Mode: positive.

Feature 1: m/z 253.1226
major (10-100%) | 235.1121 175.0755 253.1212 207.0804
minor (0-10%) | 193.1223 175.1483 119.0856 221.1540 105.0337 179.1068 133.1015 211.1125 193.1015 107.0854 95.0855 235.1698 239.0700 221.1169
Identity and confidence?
Likely formula C17H16O2 ([M+H]+, ion C17H17O2+). Retention time: 588 s.
Peak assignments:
- m/z 253.1212 C17H17O2+ precursor
- m/z 235.1121 C17H15O+ (loss of H2O)
- m/z 211.1125 C15H15O+ (loss of C2H2O)
- m/z 207.0804 C15H11O+ (loss of C2H6O)
- m/z 193.1015 C15H13+ (loss of C2H4O2)
- m/z 175.0755 C11H11O2+ (loss of C6H6)
- m/z 133.1015 C10H13+
- m/z 119.0856 C9H11+
- m/z 107.0854 C8H11+
- m/z 105.0337 C7H5O+
- m/z 95.0855 C7H11+

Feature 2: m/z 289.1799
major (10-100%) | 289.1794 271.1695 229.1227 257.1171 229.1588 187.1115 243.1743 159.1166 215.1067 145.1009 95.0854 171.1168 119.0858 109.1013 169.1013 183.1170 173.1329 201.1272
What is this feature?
Ion formula C18H25O3+; adduct and structure open. Retention time: 589 s.
Peak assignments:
- m/z 289.1794 C18H25O3+ precursor
- m/z 271.1695 C18H23O2+ (loss of H2O)
- m/z 243.1743 C17H23O+ (loss of CH2O2)
- m/z 229.1588 C16H21O+ (loss of C2H4O2)
- m/z 229.1227 C15H17O2+ (loss of C3H8O)
- m/z 215.1067 C14H15O2+ (loss of C4H10O)
- m/z 201.1272 C14H17O+ (loss of C4H8O2)
- m/z 187.1115 C13H15O+
- m/z 183.1170 C14H15+
- m/z 173.1329 C13H17+
- m/z 171.1168 C13H15+
- m/z 169.1013 C13H13+
- m/z 159.1166 C12H15+
- m/z 145.1009 C11H13+
- m/z 119.0858 C9H11+
- m/z 109.1013 C8H13+
- m/z 95.0854 C7H11+

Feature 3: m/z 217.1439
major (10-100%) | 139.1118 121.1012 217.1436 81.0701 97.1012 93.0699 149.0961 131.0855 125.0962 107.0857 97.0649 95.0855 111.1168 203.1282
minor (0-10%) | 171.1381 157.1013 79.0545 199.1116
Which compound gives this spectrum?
Level 3: C11H20O4 | [M+H]+ | 10-Methoxy-10-oxodecanoic acid or isomer | COC(=O)CCCCCCCCC(=O)O Shorthand FA 10:1;O2 methyl ester. Class: Organic acids and derivatives > Hydroxy acids and derivatives. Retention time: 589 s.
Peak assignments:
- m/z 217.1436 C11H21O4+ precursor
- m/z 203.1282 C10H19O4+ (loss of CH2)
- m/z 171.1381 C10H19O2+ (loss of CH2O2)
- m/z 149.0961 C10H13O+ (loss of CH8O3)
- m/z 139.1118 C9H15O+ (loss of C2H6O3)
- m/z 131.0855 C10H11+ (loss of CH10O4)
- m/z 121.1012 C9H13+ (loss of C2H8O4)
- m/z 111.1168 C8H15+
- m/z 107.0857 C8H11+
- m/z 97.1012 C7H13+
- m/z 97.0649 C6H9O+
- m/z 95.0855 C7H11+
- m/z 93.0699 C7H9+
- m/z 81.0701 C6H9+
- m/z 79.0545 C6H7+

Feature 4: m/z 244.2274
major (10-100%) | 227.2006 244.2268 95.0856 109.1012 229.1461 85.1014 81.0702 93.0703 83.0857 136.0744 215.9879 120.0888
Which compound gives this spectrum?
Ion formula C14H30NO2+; adduct and structure open. Retention time: 589 s.
Peak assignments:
- m/z 244.2268 C14H30NO2+ precursor
- m/z 227.2006 C14H27O2+ (loss of NH3)
- m/z 109.1012 C8H13+
- m/z 95.0856 C7H11+
- m/z 93.0703 C7H9+
- m/z 85.1014 C6H13+
- m/z 83.0857 C6H11+
- m/z 81.0702 C6H9+

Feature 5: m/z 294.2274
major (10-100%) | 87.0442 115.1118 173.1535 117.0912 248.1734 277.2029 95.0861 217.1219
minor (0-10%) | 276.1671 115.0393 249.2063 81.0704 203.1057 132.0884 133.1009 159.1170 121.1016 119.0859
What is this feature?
Likely formula C14H28O5 ([M+NH4]+, ion C14H32NO5+). Retention time: 590 s.
Structure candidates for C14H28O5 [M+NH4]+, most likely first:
- 0.09 2-[2-(2-butoxypropoxy)propoxy]propyl formate, CCCCOC(C)COC(C)COC(C)COC=O
- 0.07 CCCCOCC(C)OCC(C)OCC(C)OC=O (in silico)
- 0.03 CCCCOCCCOCCCOCCCOC=O (in silico)
- 0.03 2-[2-(2-butan-2-yloxypropoxy)propoxy]propyl formate, CCC(C)OC(C)COC(C)COC(C)COC=O
- 0.78 none of these
Peak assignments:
- m/z 249.2063 C13H29O4+ (loss of CH3NO)
- m/z 173.1535 C10H21O2+
- m/z 159.1170 C12H15+
- m/z 133.1009 C10H13+
- m/z 121.1016 C9H13+
- m/z 119.0859 C9H11+
- m/z 117.0912 C6H13O2+
- m/z 115.1118 C7H15O+
- m/z 115.0393 C5H7O3+
- m/z 95.0861 C7H11+
- m/z 87.0442 C4H7O2+
- m/z 81.0704 C6H9+

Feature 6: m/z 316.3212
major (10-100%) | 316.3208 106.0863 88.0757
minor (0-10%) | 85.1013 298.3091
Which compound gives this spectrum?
Ion formula C19H42NO2+; adduct and structure open. Retention time: 592 s.
Peak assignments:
- m/z 316.3208 C19H42NO2+ precursor
- m/z 85.1013 C6H13+

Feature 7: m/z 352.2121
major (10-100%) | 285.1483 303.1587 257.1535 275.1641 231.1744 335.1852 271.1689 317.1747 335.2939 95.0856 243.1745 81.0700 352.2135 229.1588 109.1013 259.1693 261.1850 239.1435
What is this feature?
Likely formula C19H26O5 ([M+NH4]+, ion C19H30NO5+). Retention time: 592 s.
Peak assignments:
- m/z 352.2135 C19H30NO5+ precursor
- m/z 335.1852 C19H27O5+ (loss of NH3)
- m/z 317.1747 C19H25O4+ (loss of H2O + NH3)
- m/z 303.1587 C18H23O4+ (loss of CH7NO)
- m/z 285.1483 C18H21O3+ (loss of CH9NO2)
- m/z 275.1641 C17H23O3+ (loss of C2H7NO2)
- m/z 271.1689 C18H23O2+ (loss of CH7NO3)
- m/z 261.1850 C17H25O2+ (loss of C2H5NO3)
- m/z 259.1693 C17H23O2+ (loss of C2H7NO3)
- m/z 257.1535 C17H21O2+ (loss of C2H9NO3)
- m/z 243.1745 C17H23O+
- m/z 239.1435 C17H19O+
- m/z 231.1744 C16H23O+
- m/z 229.1588 C16H21O+
- m/z 109.1013 C8H13+
- m/z 95.0856 C7H11+
- m/z 81.0700 C6H9+

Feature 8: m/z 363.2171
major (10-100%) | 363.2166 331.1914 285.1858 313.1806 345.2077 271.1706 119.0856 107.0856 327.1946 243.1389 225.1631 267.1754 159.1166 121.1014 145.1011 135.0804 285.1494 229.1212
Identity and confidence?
Likely formula C21H30O5 ([M+H]+, ion C21H31O5+). Retention time: 592 s.
Peak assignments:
- m/z 363.2166 C21H31O5+ precursor
- m/z 331.1914 C20H27O4+ (loss of CH4O)
- m/z 327.1946 C21H27O3+ (loss of 2 H2O)
- m/z 313.1806 C20H25O3+ (loss of CH6O2)
- m/z 285.1858 C19H25O2+ (loss of C2H6O3)
- m/z 285.1494 C18H21O3+ (loss of C3H10O2)
- m/z 267.1754 C19H23O+ (loss of C2H8O4)
- m/z 243.1389 C16H19O2+
- m/z 225.1631 C17H21+
- m/z 159.1166 C12H15+
- m/z 145.1011 C11H13+
- m/z 135.0804 C9H11O+
- m/z 121.1014 C9H13+
- m/z 119.0856 C9H11+
- m/z 107.0856 C8H11+

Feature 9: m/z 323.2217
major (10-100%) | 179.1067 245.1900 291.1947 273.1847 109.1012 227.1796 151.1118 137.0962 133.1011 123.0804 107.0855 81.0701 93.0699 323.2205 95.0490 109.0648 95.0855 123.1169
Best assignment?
Ion formula C19H31O4+; adduct and structure open. Retention time: 593 s.
Peak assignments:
- m/z 323.2205 C19H31O4+ precursor
- m/z 291.1947 C18H27O3+ (loss of CH4O)
- m/z 273.1847 C18H25O2+ (loss of CH6O2)
- m/z 245.1900 C17H25O+ (loss of C2H6O3)
- m/z 227.1796 C17H23+ (loss of C2H8O4)
- m/z 179.1067 C11H15O2+
- m/z 151.1118 C10H15O+
- m/z 137.0962 C9H13O+
- m/z 133.1011 C10H13+
- m/z 123.1169 C9H15+
- m/z 123.0804 C8H11O+
- m/z 109.1012 C8H13+
- m/z 109.0648 C7H9O+
- m/z 107.0855 C8H11+
- m/z 95.0855 C7H11+
- m/z 95.0490 C6H7O+
- m/z 93.0699 C7H9+
- m/z 81.0701 C6H9+

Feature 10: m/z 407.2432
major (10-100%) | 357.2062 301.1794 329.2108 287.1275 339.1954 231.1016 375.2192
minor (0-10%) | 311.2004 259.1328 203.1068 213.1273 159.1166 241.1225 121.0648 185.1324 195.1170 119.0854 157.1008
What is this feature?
Likely formula C23H34O6 ([M+H]+, ion C23H35O6+). Retention time: 595 s.
Peak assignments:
- m/z 357.2062 C22H29O4+ (loss of CH6O2)
- m/z 339.1954 C22H27O3+ (loss of CH8O3)
- m/z 329.2108 C21H29O3+ (loss of C2H6O3)
- m/z 311.2004 C21H27O2+ (loss of C2H8O4)
- m/z 301.1794 C19H25O3+
- m/z 259.1328 C16H19O3+
- m/z 231.1016 C14H15O3+
- m/z 213.1273 C15H17O+
- m/z 203.1068 C13H15O2+
- m/z 195.1170 C15H15+
- m/z 185.1324 C14H17+
- m/z 159.1166 C12H15+
- m/z 157.1008 C12H13+
- m/z 121.0648 C8H9O+
- m/z 119.0854 C9H11+

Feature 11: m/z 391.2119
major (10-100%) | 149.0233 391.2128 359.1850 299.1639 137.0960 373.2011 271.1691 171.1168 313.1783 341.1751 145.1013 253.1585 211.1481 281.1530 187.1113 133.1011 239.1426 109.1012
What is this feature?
Ion formula C22H31O6+; adduct and structure open. Retention time: 596 s.
Peak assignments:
- m/z 391.2128 C22H31O6+ precursor
- m/z 373.2011 C22H29O5+ (loss of H2O)
- m/z 359.1850 C21H27O5+ (loss of CH4O)
- m/z 341.1751 C21H25O4+ (loss of CH6O2)
- m/z 299.1639 C19H23O3+ (loss of C3H8O3)
- m/z 281.1530 C19H21O2+
- m/z 271.1691 C18H23O2+
- m/z 253.1585 C18H21O+
- m/z 239.1426 C17H19O+
- m/z 211.1481 C16H19+
- m/z 187.1113 C13H15O+
- m/z 171.1168 C13H15+
- m/z 149.0233 C8H5O3+
- m/z 145.1013 C11H13+
- m/z 137.0960 C9H13O+
- m/z 133.1011 C10H13+
- m/z 109.1012 C8H13+

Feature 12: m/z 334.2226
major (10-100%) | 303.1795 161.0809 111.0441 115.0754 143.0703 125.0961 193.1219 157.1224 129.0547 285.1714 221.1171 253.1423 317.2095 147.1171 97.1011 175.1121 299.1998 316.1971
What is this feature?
Likely formula C16H28O6 ([M+NH4]+, ion C16H32NO6+). Class: Fatty Acyls. Retention time: 597 s.
Peak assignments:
- m/z 303.1795 C15H27O6+ (loss of CH5N)
- m/z 253.1423 C14H21O4+ (loss of C2H11NO2)
- m/z 221.1171 C13H17O3+
- m/z 175.1121 C12H15O+
- m/z 161.0809 C7H13O4+
- m/z 157.1224 C9H17O2+
- m/z 147.1171 C11H15+
- m/z 143.0703 C7H11O3+
- m/z 129.0547 C6H9O3+
- m/z 125.0961 C8H13O+
- m/z 115.0754 C6H11O2+
- m/z 111.0441 C6H7O2+
- m/z 97.1011 C7H13+

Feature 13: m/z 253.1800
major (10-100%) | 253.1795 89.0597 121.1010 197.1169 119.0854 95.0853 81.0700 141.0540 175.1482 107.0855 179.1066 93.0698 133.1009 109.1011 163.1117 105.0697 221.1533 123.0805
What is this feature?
Likely formula C15H24O3 ([M+H]+, ion C15H25O3+). Retention time: 597 s.
Peak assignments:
- m/z 253.1795 C15H25O3+ precursor
- m/z 221.1533 C14H21O2+ (loss of CH4O)
- m/z 197.1169 C11H17O3+ (loss of C4H8)
- m/z 179.1066 C11H15O2+ (loss of C4H10O)
- m/z 175.1482 C13H19+ (loss of C2H6O3)
- m/z 163.1117 C11H15O+ (loss of C4H10O2)
- m/z 141.0540 C7H9O3+
- m/z 133.1009 C10H13+
- m/z 123.0805 C8H11O+
- m/z 121.1010 C9H13+
- m/z 119.0854 C9H11+
- m/z 109.1011 C8H13+
- m/z 107.0855 C8H11+
- m/z 105.0697 C8H9+
- m/z 95.0853 C7H11+
- m/z 93.0698 C7H9+
- m/z 81.0700 C6H9+

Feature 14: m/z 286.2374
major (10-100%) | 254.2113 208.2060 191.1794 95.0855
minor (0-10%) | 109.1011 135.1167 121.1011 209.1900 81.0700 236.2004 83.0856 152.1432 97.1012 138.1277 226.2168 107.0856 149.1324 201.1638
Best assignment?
Likely formula C16H31NO3 ([M+H]+, ion C16H32NO3+). Retention time: 599 s.
Peak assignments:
- m/z 254.2113 C15H28NO2+ (loss of CH4O)
- m/z 236.2004 C15H26NO+ (loss of CH6O2)
- m/z 209.1900 C14H25O+ (loss of C2H7NO2)
- m/z 208.2060 C14H26N+ (loss of C2H6O3)
- m/z 191.1794 C14H23+ (loss of C2H9NO3)
- m/z 152.1432 C10H18N+
- m/z 135.1167 C10H15+
- m/z 121.1011 C9H13+
- m/z 109.1011 C8H13+
- m/z 95.0855 C7H11+
- m/z 83.0856 C6H11+
- m/z 81.0700 C6H9+

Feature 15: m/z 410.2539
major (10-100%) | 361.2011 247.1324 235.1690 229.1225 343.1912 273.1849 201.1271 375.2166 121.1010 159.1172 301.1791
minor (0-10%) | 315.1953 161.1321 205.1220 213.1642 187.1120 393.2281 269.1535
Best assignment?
Ion formula C22H36NO6+; adduct and structure open. Retention time: 599 s.
Peak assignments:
- m/z 393.2281 C22H33O6+ (loss of NH3)
- m/z 375.2166 C22H31O5+ (loss of H2O + NH3)
- m/z 361.2011 C21H29O5+ (loss of CH7NO)
- m/z 343.1912 C21H27O4+ (loss of CH9NO2)
- m/z 315.1953 C20H27O3+ (loss of C2H9NO3)
- m/z 301.1791 C19H25O3+
- m/z 273.1849 C18H25O2+
- m/z 247.1324 C15H19O3+
- m/z 235.1690 C15H23O2+
- m/z 213.1642 C16H21+
- m/z 205.1220 C13H17O2+
- m/z 201.1271 C14H17O+
- m/z 187.1120 C13H15O+
- m/z 161.1321 C12H17+
- m/z 159.1172 C12H15+
- m/z 121.1010 C9H13+

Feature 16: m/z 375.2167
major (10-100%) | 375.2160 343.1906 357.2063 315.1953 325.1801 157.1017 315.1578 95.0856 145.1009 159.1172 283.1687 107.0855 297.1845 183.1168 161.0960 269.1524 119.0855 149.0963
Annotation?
Ion formula C22H31O5+; adduct and structure open. Retention time: 599 s.
Structure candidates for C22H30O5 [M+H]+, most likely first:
- 0.06 COC1=CC(C)C2CC3OC(=O)CC4C(C)=C(OC)CC(C2(C)C1=O)C34C
- 0.04 COC(=O)CC1=CC2CC3C1(CCC(C)C3(C)CCC1=CC(=O)OC1)CO2
- 0.90 none of these
Peak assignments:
- m/z 375.2160 C22H31O5+ precursor
- m/z 357.2063 C22H29O4+ (loss of H2O)
- m/z 343.1906 C21H27O4+ (loss of CH4O)
- m/z 325.1801 C21H25O3+ (loss of CH6O2)
- m/z 315.1953 C20H27O3+ (loss of C2H4O2)
- m/z 315.1578 C19H23O4+ (loss of C3H8O)
- m/z 297.1845 C20H25O2+ (loss of C2H6O3)
- m/z 283.1687 C19H23O2+ (loss of C3H8O3)
- m/z 269.1524 C18H21O2+
- m/z 183.1168 C14H15+
- m/z 161.0960 C11H13O+
- m/z 159.1172 C12H15+
- m/z 157.1017 C12H13+
- m/z 149.0963 C10H13O+
- m/z 145.1009 C11H13+
- m/z 119.0855 C9H11+
- m/z 107.0855 C8H11+
- m/z 95.0856 C7H11+

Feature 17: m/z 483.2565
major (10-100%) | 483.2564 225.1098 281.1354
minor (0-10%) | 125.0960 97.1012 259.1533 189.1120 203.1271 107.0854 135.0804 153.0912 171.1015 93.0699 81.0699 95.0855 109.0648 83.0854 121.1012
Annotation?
Likely formula C23H40O9 ([M+Na]+, ion C23H40NaO9+). Class: Glycerolipids. Retention time: 600 s.
Peak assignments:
- m/z 483.2564 C23H40NaO9+ precursor
- m/z 281.1354 C13H22NaO5+
- m/z 259.1533 C13H23O5+
- m/z 225.1098 C10H18NaO4+
- m/z 203.1271 C10H19O4+
- m/z 189.1120 C9H17O4+
- m/z 153.0912 C9H13O2+
- m/z 135.0804 C9H11O+
- m/z 125.0960 C8H13O+
- m/z 107.0854 C8H11+
- m/z 97.1012 C7H13+

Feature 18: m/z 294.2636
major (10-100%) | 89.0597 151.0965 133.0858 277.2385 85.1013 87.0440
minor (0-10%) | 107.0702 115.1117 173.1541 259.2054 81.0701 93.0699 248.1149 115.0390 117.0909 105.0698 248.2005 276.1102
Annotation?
Likely formula C15H32O4 ([M+NH4]+, ion C15H36NO4+). Class: Organooxygen compounds. Retention time: 601 s.
Structure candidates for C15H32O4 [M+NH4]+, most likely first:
- 0.45 2-[2-(2-nonoxyethoxy)ethoxy]ethanol, CCCCCCCCCOCCOCCOCCO
- 0.04 2-[2-[2-(7-methyloctoxy)ethoxy]ethoxy]ethanol, CC(C)CCCCCCOCCOCCOCCO
- 0.51 none of these
Peak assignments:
- m/z 277.2385 C15H33O4+ (loss of NH3)
- m/z 151.0965 C6H15O4+
- m/z 115.1117 C7H15O+
- m/z 107.0702 C4H11O3+
- m/z 87.0440 C4H7O2+
- m/z 85.1013 C6H13+

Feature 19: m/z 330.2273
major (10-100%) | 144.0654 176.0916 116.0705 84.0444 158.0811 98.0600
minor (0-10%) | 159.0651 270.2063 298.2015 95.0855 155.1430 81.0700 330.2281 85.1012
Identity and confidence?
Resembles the [M+H]+ spectrum of aminoadipic-acid-C10:0 (CCCCCCCCCC(=O)NC(CCCC(=O)O)C(=O)O, m/z 316.2118); the precursor differs by +CH2. Ion C17H32NO5+, neutral C17H31NO5. Most simply one more CH2 (methylated form or homolog), position undetermined. The scaffold is a hypothesis. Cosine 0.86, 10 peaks. Retention time: 602 s.
Peak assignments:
- m/z 330.2281 C17H32NO5+ precursor
- m/z 176.0916 C7H14NO4+
- m/z 159.0651 C7H11O4+
- m/z 158.0811 C7H12NO3+
- m/z 155.1430 C10H19O+
- m/z 144.0654 C6H10NO3+
- m/z 116.0705 C5H10NO2+
- m/z 98.0600 C5H8NO+
- m/z 95.0855 C7H11+
- m/z 85.1012 C6H13+
- m/z 84.0444 C4H6NO+
- m/z 81.0700 C6H9+

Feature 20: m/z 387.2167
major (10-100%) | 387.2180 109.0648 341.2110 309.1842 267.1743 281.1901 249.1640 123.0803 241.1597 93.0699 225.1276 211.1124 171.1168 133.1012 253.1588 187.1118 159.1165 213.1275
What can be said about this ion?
Ion formula C23H31O5+; adduct and structure open. Retention time: 603 s.
Peak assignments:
- m/z 387.2180 C23H31O5+ precursor
- m/z 341.2110 C22H29O3+ (loss of CH2O2)
- m/z 309.1842 C21H25O2+ (loss of C2H6O3)
- m/z 281.1901 C20H25O+
- m/z 267.1743 C19H23O+
- m/z 253.1588 C18H21O+
- m/z 249.1640 C19H21+
- m/z 241.1597 C17H21O+
- m/z 225.1276 C16H17O+
- m/z 213.1275 C15H17O+
- m/z 211.1124 C15H15O+
- m/z 187.1118 C13H15O+
- m/z 171.1168 C13H15+
- m/z 159.1165 C12H15+
- m/z 133.1012 C10H13+
- m/z 123.0803 C8H11O+
- m/z 109.0648 C7H9O+
- m/z 93.0699 C7H9+

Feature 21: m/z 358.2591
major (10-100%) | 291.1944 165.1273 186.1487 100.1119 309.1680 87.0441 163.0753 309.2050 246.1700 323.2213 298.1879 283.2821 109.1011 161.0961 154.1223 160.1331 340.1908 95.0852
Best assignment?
Ion formula C19H36NO5+; adduct and structure open. Retention time: 604 s.
Peak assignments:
- m/z 323.2213 C19H31O4+ (loss of H2O + NH3)
- m/z 309.2050 C18H29O4+ (loss of CH7NO)
- m/z 291.1944 C18H27O3+ (loss of CH9NO2)
- m/z 246.1700 C12H24NO4+
- m/z 186.1487 C10H20NO2+
- m/z 165.1273 C11H17O+
- m/z 163.0753 C10H11O2+
- m/z 161.0961 C11H13O+
- m/z 160.1331 C8H18NO2+
- m/z 154.1223 C9H16NO+
- m/z 109.1011 C8H13+
- m/z 95.0852 C7H11+
- m/z 87.0441 C4H7O2+

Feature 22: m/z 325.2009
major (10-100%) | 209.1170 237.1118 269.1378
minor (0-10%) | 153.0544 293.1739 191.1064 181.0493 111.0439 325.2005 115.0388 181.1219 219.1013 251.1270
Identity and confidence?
Best ion formula, uncertain: C18H29O5+. Retention time: 605 s.
Peak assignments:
- m/z 325.2005 C18H29O5+ precursor
- m/z 293.1739 C17H25O4+ (loss of CH4O)
- m/z 269.1378 C14H21O5+ (loss of C4H8)
- m/z 237.1118 C13H17O4+ (loss of C5H12O)
- m/z 209.1170 C12H17O3+
- m/z 191.1064 C12H15O2+
- m/z 181.0493 C9H9O4+
- m/z 153.0544 C8H9O3+
- m/z 111.0439 C6H7O2+

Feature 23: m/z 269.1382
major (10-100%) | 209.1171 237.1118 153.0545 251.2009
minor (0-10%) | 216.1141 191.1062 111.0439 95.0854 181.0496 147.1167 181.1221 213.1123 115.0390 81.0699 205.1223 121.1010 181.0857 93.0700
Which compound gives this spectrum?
Likely formula C14H20O5 ([M+H]+, ion C14H21O5+). Retention time: 606 s.
Peak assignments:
- m/z 237.1118 C13H17O4+ (loss of CH4O)
- m/z 213.1123 C11H17O4+ (loss of C3H4O)
- m/z 209.1171 C12H17O3+ (loss of C2H4O2)
- m/z 205.1223 C13H17O2+ (loss of CH2O2 + H2O)
- m/z 191.1062 C12H15O2+ (loss of C2H6O3)
- m/z 181.1221 C11H17O2+ (loss of C3H4O3)
- m/z 181.0857 C10H13O3+ (loss of C4H8O2)
- m/z 181.0496 C9H9O4+ (loss of C5H12O)
- m/z 153.0545 C8H9O3+
- m/z 147.1167 C11H15+
- m/z 121.1010 C9H13+
- m/z 115.0390 C5H7O3+
- m/z 111.0439 C6H7O2+
- m/z 95.0854 C7H11+
- m/z 93.0700 C7H9+
- m/z 81.0699 C6H9+

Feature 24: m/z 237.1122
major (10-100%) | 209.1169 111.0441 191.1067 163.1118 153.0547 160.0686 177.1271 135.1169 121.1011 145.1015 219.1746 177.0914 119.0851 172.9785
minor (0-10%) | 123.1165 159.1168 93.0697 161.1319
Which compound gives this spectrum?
Ion formula C13H17O4+; adduct and structure open. Retention time: 607 s.
Peak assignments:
- m/z 209.1169 C12H17O3+ (loss of CO)
- m/z 191.1067 C12H15O2+ (loss of CH2O2)
- m/z 177.0914 C11H13O2+ (loss of C2H4O2)
- m/z 163.1118 C11H15O+ (loss of C2H2O3)
- m/z 159.1168 C12H15+ (loss of CH2O4)
- m/z 153.0547 C8H9O3+ (loss of C5H8O)
- m/z 145.1015 C11H13+ (loss of C2H4O4)
- m/z 135.1169 C10H15+
- m/z 123.1165 C9H15+
- m/z 121.1011 C9H13+
- m/z 119.0851 C9H11+
- m/z 111.0441 C6H7O2+
- m/z 93.0697 C7H9+

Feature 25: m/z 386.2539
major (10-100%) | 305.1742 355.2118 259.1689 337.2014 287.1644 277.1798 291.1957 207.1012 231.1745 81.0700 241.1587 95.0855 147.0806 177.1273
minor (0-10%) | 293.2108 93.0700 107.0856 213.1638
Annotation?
Likely formula C20H32O6 ([M+NH4]+, ion C20H36NO6+). Retention time: 608 s.
Peak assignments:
- m/z 355.2118 C19H31O6+ (loss of CH5N)
- m/z 337.2014 C19H29O5+ (loss of CH7NO)
- m/z 305.1742 C18H25O4+ (loss of C2H11NO2)
- m/z 293.2108 C18H29O3+ (loss of C2H7NO3)
- m/z 291.1957 C18H27O3+ (loss of C2H9NO3)
- m/z 287.1644 C18H23O3+ (loss of C2H13NO3)
- m/z 277.1798 C17H25O3+
- m/z 259.1689 C17H23O2+
- m/z 241.1587 C17H21O+
- m/z 207.1012 C12H15O3+
- m/z 177.1273 C12H17O+
- m/z 147.0806 C10H11O+
- m/z 107.0856 C8H11+
- m/z 95.0855 C7H11+
- m/z 93.0700 C7H9+
- m/z 81.0700 C6H9+

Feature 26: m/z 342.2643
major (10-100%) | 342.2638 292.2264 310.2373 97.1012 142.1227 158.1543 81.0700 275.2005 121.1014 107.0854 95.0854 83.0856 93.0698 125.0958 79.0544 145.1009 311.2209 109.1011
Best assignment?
Ion formula C19H36NO4+; adduct and structure open. Retention time: 608 s.
Peak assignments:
- m/z 342.2638 C19H36NO4+ precursor
- m/z 311.2209 C18H31O4+ (loss of CH5N)
- m/z 310.2373 C18H32NO3+ (loss of CH4O)
- m/z 292.2264 C18H30NO2+ (loss of CH6O2)
- m/z 275.2005 C18H27O2+ (loss of CH9NO2)
- m/z 158.1543 C9H20NO+
- m/z 145.1009 C11H13+
- m/z 142.1227 C8H16NO+
- m/z 125.0958 C8H13O+
- m/z 121.1014 C9H13+
- m/z 109.1011 C8H13+
- m/z 107.0854 C8H11+
- m/z 97.1012 C7H13+
- m/z 95.0854 C7H11+
- m/z 93.0698 C7H9+
- m/z 83.0856 C6H11+
- m/z 81.0700 C6H9+
- m/z 79.0544 C6H7+

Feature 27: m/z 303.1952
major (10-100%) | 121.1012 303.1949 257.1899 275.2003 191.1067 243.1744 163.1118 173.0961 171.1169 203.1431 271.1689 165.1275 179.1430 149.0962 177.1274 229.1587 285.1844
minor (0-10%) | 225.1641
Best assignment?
Ion formula C19H27O3+; adduct and structure open. Retention time: 609 s.
Peak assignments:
- m/z 303.1949 C19H27O3+ precursor
- m/z 285.1844 C19H25O2+ (loss of H2O)
- m/z 275.2003 C18H27O2+ (loss of CO)
- m/z 271.1689 C18H23O2+ (loss of CH4O)
- m/z 257.1899 C18H25O+ (loss of CH2O2)
- m/z 243.1744 C17H23O+ (loss of C2H4O2)
- m/z 229.1587 C16H21O+ (loss of C3H6O2)
- m/z 225.1641 C17H21+ (loss of C2H6O3)
- m/z 203.1431 C14H19O+
- m/z 191.1067 C12H15O2+
- m/z 179.1430 C12H19O+
- m/z 177.1274 C12H17O+
- m/z 173.0961 C12H13O+
- m/z 171.1169 C13H15+
- m/z 165.1275 C11H17O+
- m/z 163.1118 C11H15O+
- m/z 149.0962 C10H13O+
- m/z 121.1012 C9H13+

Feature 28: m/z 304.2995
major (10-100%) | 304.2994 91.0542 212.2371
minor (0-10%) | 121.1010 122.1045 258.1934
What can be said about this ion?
[M]+ of C21H38N: Benzododecinium, CCCCCCCCCCCC[N+](C)(C)Cc1ccccc1, or an isomer much like it. Class: Benzene and substituted derivatives. Retention time: 610 s.
Structure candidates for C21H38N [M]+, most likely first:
- 0.97 Benzododecinium, CCCCCCCCCCCC[N+](C)(C)Cc1ccccc1
- 0.03 none of these
Peak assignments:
- m/z 304.2994 C21H38N+ precursor
- m/z 212.2371 C14H30N+ (loss of C7H8)
- m/z 91.0542 C7H7+

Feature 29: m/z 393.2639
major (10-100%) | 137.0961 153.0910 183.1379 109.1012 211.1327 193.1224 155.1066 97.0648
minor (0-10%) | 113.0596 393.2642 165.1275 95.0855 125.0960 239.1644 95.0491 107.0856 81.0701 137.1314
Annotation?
Ion formula C23H37O5+; adduct and structure open. Retention time: 610 s.
Peak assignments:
- m/z 393.2642 C23H37O5+ precursor
- m/z 211.1327 C12H19O3+
- m/z 193.1224 C12H17O2+
- m/z 183.1379 C11H19O2+
- m/z 165.1275 C11H17O+
- m/z 155.1066 C9H15O2+
- m/z 153.0910 C9H13O2+
- m/z 137.0961 C9H13O+
- m/z 125.0960 C8H13O+
- m/z 113.0596 C6H9O2+
- m/z 109.1012 C8H13+
- m/z 97.0648 C6H9O+
- m/z 95.0855 C7H11+

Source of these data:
Source given for the study: environmental samples
Mass spectrometer: Q Exactive
Sample: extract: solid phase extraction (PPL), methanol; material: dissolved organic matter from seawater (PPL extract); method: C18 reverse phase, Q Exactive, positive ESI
Title: Lab ETNP 2017 and 2018
Repository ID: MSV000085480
